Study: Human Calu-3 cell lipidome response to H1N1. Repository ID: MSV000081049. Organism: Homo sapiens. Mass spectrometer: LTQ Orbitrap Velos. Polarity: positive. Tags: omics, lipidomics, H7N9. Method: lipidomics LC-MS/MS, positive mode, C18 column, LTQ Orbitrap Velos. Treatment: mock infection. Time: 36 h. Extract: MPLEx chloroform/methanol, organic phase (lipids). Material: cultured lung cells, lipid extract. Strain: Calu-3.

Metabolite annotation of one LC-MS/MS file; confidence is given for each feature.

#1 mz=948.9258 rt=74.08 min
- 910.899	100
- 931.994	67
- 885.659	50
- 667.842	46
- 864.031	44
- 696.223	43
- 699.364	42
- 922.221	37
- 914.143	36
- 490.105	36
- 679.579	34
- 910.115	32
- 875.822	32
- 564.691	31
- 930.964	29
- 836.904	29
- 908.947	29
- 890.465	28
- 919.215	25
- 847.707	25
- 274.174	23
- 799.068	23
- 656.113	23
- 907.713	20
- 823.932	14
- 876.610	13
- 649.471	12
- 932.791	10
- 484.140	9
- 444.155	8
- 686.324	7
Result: Unknown.

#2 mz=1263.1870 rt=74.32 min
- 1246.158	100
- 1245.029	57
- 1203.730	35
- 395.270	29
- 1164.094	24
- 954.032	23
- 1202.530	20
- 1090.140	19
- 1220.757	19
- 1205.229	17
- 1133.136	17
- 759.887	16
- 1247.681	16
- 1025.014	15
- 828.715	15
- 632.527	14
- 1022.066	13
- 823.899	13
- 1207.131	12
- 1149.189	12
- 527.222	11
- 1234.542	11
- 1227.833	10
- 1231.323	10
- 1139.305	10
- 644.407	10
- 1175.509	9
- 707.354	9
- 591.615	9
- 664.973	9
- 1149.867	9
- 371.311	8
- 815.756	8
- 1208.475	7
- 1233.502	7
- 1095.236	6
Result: Unassigned.

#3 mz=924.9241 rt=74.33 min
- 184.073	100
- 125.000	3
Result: Unassigned.

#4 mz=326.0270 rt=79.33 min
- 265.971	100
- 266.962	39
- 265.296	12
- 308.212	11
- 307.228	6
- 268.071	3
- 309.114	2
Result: No annotation.

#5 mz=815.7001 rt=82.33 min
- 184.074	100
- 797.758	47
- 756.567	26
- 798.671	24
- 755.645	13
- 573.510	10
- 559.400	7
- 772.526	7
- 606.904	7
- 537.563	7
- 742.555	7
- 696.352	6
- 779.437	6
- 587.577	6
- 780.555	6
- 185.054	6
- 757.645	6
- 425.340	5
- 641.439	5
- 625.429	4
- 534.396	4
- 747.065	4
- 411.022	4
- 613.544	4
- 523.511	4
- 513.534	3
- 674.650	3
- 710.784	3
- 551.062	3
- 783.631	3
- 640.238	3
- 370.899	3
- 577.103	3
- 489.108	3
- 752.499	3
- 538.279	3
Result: sphingomyelin; SM 42:1;O2; C47H95N2O6P; [M+H]+.
Peaks: 798.671 = C47H93NO6P+ | 757.645 = C45H90O6P+ | 755.645 = C44H88N2O5P+ | 587.577 = C40H75O2+
